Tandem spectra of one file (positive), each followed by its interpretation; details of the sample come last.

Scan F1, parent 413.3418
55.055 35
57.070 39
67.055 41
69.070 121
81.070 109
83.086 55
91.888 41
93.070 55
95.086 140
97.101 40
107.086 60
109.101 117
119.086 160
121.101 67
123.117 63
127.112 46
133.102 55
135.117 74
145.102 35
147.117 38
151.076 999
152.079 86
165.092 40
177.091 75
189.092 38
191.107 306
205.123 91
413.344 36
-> The ion is C28H45O2+. Class: Prenol lipids. Observed at 5.8 min.
Assigned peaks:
  67.055: C5H7+
  69.070: C5H9+
  81.070: C6H9+
  83.086: C6H11+
  93.070: C7H9+
  95.086: C7H11+
  107.086: C8H11+
  109.101: C8H13+
  119.086: C9H11+
  121.101: C9H13+
  123.117: C9H15+
  127.112: C8H15O+
  133.102: C10H13+
  135.117: C10H15+
  151.076: C9H11O2+
  165.092: C10H13O2+
  177.091: C11H13O2+
  191.107: C12H15O2+
  205.123: C13H17O2+
  413.344: C28H45O2+ (precursor)

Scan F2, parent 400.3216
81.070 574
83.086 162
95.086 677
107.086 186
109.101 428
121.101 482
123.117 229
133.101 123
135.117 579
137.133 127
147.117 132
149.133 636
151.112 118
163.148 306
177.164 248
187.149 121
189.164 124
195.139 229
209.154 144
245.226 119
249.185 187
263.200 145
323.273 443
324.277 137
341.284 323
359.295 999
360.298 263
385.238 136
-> The ion is C26H42NO2+. Class: Steroids and steroid derivatives. Observed at 5.7 min.
Assigned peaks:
  81.070: C6H9+
  83.086: C6H11+
  95.086: C7H11+
  107.086: C8H11+
  109.101: C8H13+
  121.101: C9H13+
  123.117: C9H15+
  133.101: C10H13+
  135.117: C10H15+
  137.133: C10H17+
  147.117: C11H15+
  149.133: C11H17+
  151.112: C10H15O+
  163.148: C12H19+
  177.164: C13H21+
  187.149: C14H19+
  189.164: C14H21+
  195.139: C12H19O2+
  209.154: C13H21O2+
  245.226: C18H29+
  249.185: C16H25O2+
  263.200: C17H27O2+
  323.273: C24H35+ loss of C2H7NO2
  341.284: C24H37O+ loss of C2H5NO
  359.295: C24H39O2+ loss of C2H3N

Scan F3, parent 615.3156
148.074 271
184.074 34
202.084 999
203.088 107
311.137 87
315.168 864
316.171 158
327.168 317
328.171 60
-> Likely formula C33H44N4O6 ([M+Na]+, ion C33H44N4NaO6+). Class: Tetrapyrroles and derivatives. Observed at 5.7 min.
Chance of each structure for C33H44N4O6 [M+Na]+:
  C=CC1=C(C)C(Cc2[nH]c(CC3=C(CCC(=O)O)C(C)C(=CC4NC(=O)C(C)C4CC)N3)c(CCC(=O)O)c2C)NC1=O: 0.14
  not listed: 0.86
Assigned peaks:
  148.074: C7H11NNaO+
  202.084: C10H13NNaO2+
  311.137: C16H20N2NaO3+

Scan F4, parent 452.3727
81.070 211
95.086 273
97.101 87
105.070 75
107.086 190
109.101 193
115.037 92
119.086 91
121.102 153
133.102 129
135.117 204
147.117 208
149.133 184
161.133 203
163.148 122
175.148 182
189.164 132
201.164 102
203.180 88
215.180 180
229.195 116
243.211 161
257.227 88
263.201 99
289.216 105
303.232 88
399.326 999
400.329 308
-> Likely formula C27H46O4 ([M+NH4]+, ion C27H50NO4+). Class: Steroids and steroid derivatives. Observed at 5.8 min.
Chance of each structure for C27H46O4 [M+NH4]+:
  3beta,7beta-Dihydroxy-5beta-cholestan-26-oic acid, CC(CCCC(C)C1CCC2C3C(O)CC4CC(O)CCC4(C)C3CCC12C)C(=O)O: 0.29
  3beta,12alpha-Dihydroxy-5beta-cholestan-26-oic acid, CC(CCCC(C)C1CCC2C3CCC4CC(O)CCC4(C)C3CC(O)C12C)C(=O)O: 0.10
  not listed: 0.61
Assigned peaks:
  81.070: C6H9+
  95.086: C7H11+
  97.101: C7H13+
  105.070: C8H9+
  107.086: C8H11+
  109.101: C8H13+
  119.086: C9H11+
  121.102: C9H13+
  133.102: C10H13+
  135.117: C10H15+
  147.117: C11H15+
  149.133: C11H17+
  161.133: C12H17+
  163.148: C12H19+
  175.148: C13H19+
  189.164: C14H21+
  201.164: C15H21+
  203.180: C15H23+
  215.180: C16H23+
  229.195: C17H25+
  243.211: C18H27+
  263.201: C17H27O2+
  399.326: C27H43O2+ loss of 2 H2O + NH3

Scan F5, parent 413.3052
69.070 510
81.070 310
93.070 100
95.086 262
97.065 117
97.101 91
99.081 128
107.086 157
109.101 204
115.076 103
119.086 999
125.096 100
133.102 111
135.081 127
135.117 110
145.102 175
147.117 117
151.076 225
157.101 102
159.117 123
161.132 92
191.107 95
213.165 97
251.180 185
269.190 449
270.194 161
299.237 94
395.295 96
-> Likely formula C27H40O3 ([M+H]+, ion C27H41O3+). Observed at 5.7 min.
Chance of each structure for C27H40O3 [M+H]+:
  CC1CCC2(OC1)OC1CC3C4=CC(=O)C5CCCCC5(C)C4CCC3(C)C1C2C: 0.06
  CC1CCC2(OC1)OC1CC3C4CC=C5CC(=O)CCC5(C)C4CCC3(C)C1C2C: 0.05
  not listed: 0.89
Assigned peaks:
  69.070: C5H9+
  81.070: C6H9+
  93.070: C7H9+
  95.086: C7H11+
  97.065: C6H9O+
  97.101: C7H13+
  99.081: C6H11O+
  107.086: C8H11+
  109.101: C8H13+
  115.076: C6H11O2+
  119.086: C9H11+
  125.096: C8H13O+
  133.102: C10H13+
  135.081: C9H11O+
  135.117: C10H15+
  145.102: C11H13+
  147.117: C11H15+
  151.076: C9H11O2+
  157.101: C12H13+
  159.117: C12H15+
  161.132: C12H17+
  191.107: C12H15O2+
  213.165: C16H21+
  251.180: C19H23+
  269.190: C19H25O+
  299.237: C21H31O+
  395.295: C27H39O2+ loss of H2O

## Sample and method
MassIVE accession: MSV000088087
